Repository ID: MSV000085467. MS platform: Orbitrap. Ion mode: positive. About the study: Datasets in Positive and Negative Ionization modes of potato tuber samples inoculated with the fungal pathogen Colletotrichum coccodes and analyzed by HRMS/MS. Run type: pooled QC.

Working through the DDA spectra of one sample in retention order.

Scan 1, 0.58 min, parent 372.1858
55.019 = 52 C3H3O+;
57.034 = 124 C3H5O+;
61.029 = 152 C2H5O2+;
69.034 = 268 C4H5O+;
73.029 = 893 C3H5O2+;
81.034 = 48 C5H5O+;
85.029 = 999 C4H5O2+;
91.039 = 57 C3H7O3+;
97.029 = 524 C5H5O2+;
99.044 = 43 C5H7O2+;
109.029 = 87 C6H5O2+;
115.039 = 315 C5H7O3+;
127.039 = 384 C6H7O3+;
133.049 = 398 C5H9O4+;
145.049 = 629 C6H9O4+;
163.060 = 232 C6H11O5+;
223.116 = 124;
241.071 = 58 C11H13O6+;
259.081 = 144 C11H15O7+;
277.091 = 50 C11H17O8+ (C3H13NO2 lost);
295.102 = 190 C11H19O9+ (C3H11NO lost)
Interpretation: Likely formula C14H26O10 ([M+NH4]+, ion C14H30NO10+). Likely class: Organooxygen compounds. (p = 0.91).
Ranked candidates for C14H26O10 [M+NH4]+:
- CCCOC1OC(COC2OCC(O)C(O)C2O)C(O)C(O)C1O 0.16
- CC(C)OC1OC(COC2OCC(O)C(O)C2O)C(O)C(O)C1O 0.04
- CC(C)OC1OC(COC2OCC(O)(CO)C2O)C(O)C(O)C1O 0.03
- something else 0.77

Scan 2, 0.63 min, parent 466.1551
57.034 = 255 C3H5O+;
61.029 = 90 C2H5O2+;
69.034 = 258 C4H5O+;
73.029 = 636 C3H5O2+;
85.029 = 403 C4H5O2+;
97.029 = 524 C5H5O2+;
115.039 = 428 C5H7O3+;
127.039 = 123 C6H7O3+;
133.049 = 122 C5H9O4+;
137.023 = 480;
137.060 = 44;
145.049 = 123 C6H9O4+;
150.076 = 79;
155.034 = 999 C7H7O4+;
163.060 = 50 C6H11O5+;
180.086 = 63;
241.070 = 65 C11H13O6+;
295.102 = 71 C11H19O9+
Interpretation: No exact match. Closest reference: Gaultherin, COC(=O)c1ccccc1OC1OC(COC2OCC(O)C(O)C2O)C(O)C(O)C1O ([M+NH4]+ 464.1763), shifted by +1.9793 (+O -CH2). Likely C18H24O13, observed as [M+NH4]+. The formula is firmer than the structure.

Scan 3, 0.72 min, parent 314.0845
52.942 = 61;
83.941 = 47;
84.959 = 54;
140.068 = 224 C5H11NNaO2+;
143.977 = 58;
149.005 = 63 C2H6NaO6+;
163.039 = 90 C9H7O3+;
197.006 = 62 C6H6NaO6+;
209.026 = 154 C4H10NaO8+;
215.016 = 622 C6H8NaO7+ (C5H9NO lost);
314.085 = 999 C11H17NNaO8+ (precursor)
Interpretation: Likely formula C11H17NO8 ([M+Na]+, ion C11H17NNaO8+). (p = 0.96).
Ranked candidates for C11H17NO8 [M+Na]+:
- CC(C)C(N)C(=O)OC(CC(=O)O)(CC(=O)O)C(=O)O 0.23
- CC(C)C(NC(=O)C(O)(CC(=O)O)CC(=O)O)C(=O)O (in silico) 0.06
- something else 0.71

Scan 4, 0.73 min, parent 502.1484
58.996 = 43 C2H3S+;
76.022 = 778 C2H6NS+;
84.045 = 116 C4H6NO+;
111.044 = 65 C6H7O2+;
116.017 = 95 C4H6NOS+;
125.059 = 207 C7H9O2+;
130.050 = 118 C5H8NO3+;
144.011 = 129 C5H6NO2S+;
153.054 = 999 C8H9O3+;
162.022 = 455 C5H8NO3S+;
170.027 = 49 C7H8NO2S+;
179.048 = 726 C5H11N2O3S+;
195.065 = 619 C10H11O4+;
215.139 = 42 C10H19N2O3+;
233.058 = 195 C8H13N2O4S+;
245.059 = 55;
308.091 = 790;
502.146 = 176 C20H28N3O10S+ (precursor)
Interpretation: Likely formula C20H27N3O10S ([M+H]+, ion C20H28N3O10S+). (p = 1.00)

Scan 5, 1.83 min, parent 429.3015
67.055 = 57 C5H7+;
69.071 = 62 C5H9+;
81.071 = 130 C6H9+;
85.066 = 88 C5H9O+;
93.071 = 67 C7H9+;
95.086 = 54 C7H11+;
105.071 = 62 C8H9+;
107.086 = 66 C8H11+;
109.102 = 69 C8H13+;
119.086 = 45 C9H11+;
121.102 = 50 C9H13+;
125.097 = 115 C8H13O+;
131.086 = 49 C10H11+;
133.102 = 135 C10H13+;
145.102 = 104 C11H13+;
147.117 = 64 C11H15+;
157.102 = 82 C12H13+;
159.117 = 82 C12H15+;
183.117 = 48 C14H15+;
197.133 = 48 C15H17+;
209.133 = 46 C16H17+;
211.150 = 45;
232.071 = 62;
287.201 = 44;
313.217 = 68;
393.280 = 67;
411.290 = 215;
429.301 = 999 C27H41O4+ (precursor)
Interpretation: Level 3: related to the [M+H-2H2O]+ ion of cholic acid, CC(CCC(=O)O)C1CCC2C3C(O)CC4CC(O)CCC4(C)C3CC(O)C12C, with +C3H4O (+56.0262 Da). Ion formula C27H41O4+. Treat the relationship as a lead only.

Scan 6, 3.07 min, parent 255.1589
57.071 = 155 C4H9+;
95.086 = 55 C7H11+;
107.086 = 52 C8H11+;
109.101 = 242 C8H13+;
111.081 = 51 C7H11O+;
125.096 = 43 C8H13O+;
137.096 = 71 C9H13O+;
139.075 = 146 C8H11O2+;
149.132 = 150 C11H17+;
151.148 = 152 C11H19+;
153.091 = 41 C9H13O2+;
167.143 = 101 C11H19O+ (C3H4O3 lost);
191.143 = 64 C13H19O+ (CH2O2 + H2O lost);
195.138 = 999 C12H19O2+ (C2H4O2 lost);
213.923 = 41;
255.159 = 115 C14H23O4+ (precursor)
Interpretation: Composition C14H23O4+; not identified further. (p = 0.99)

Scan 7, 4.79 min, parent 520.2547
57.034 = 430 C3H5O+;
86.097 = 79;
103.040 = 159 C4H7O3+;
104.108 = 193;
116.896 = 41;
131.034 = 999 C5H7O4+;
135.081 = 328 C9H11O+;
145.086 = 53 C7H13O3+;
173.096 = 181 C12H13O+;
184.073 = 233 C9H12O4+•;
219.102 = 71 C13H15O3+;
237.112 = 157 C13H17O4+;
265.107 = 474 C14H17O5+;
443.169 = 62 C24H27O8+ (C3H11NO lost)
Interpretation: Likely formula C27H34O9 ([M+NH4]+, ion C27H38NO9+). Likely class: Benzene and substituted derivatives. (p = 0.95).
Ranked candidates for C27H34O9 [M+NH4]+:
- CC(C)OCC(COc1ccc(C(C)(C)c2ccc(OCC(COC=O)OC=O)cc2)cc1)OC=O (in silico) 0.12
- something else 0.88

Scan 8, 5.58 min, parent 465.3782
89.060 = 999;
107.070 = 47 C4H11O3+;
133.086 = 477;
177.112 = 116;
239.149 = 41 C10H23O6+;
283.175 = 401 C12H27O7+
Interpretation: Likely formula C25H52O7 ([M+H]+, ion C25H53O7+). (p = 0.99).
Ranked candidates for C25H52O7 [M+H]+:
- CCCCCCCCCCCCCOCCOCCOCCOCCOCCOCCO 0.18
- CCCCCCCCCCCC(C)OCCOCCOCCOCCOCCOCCO (in silico) 0.09
- something else 0.73
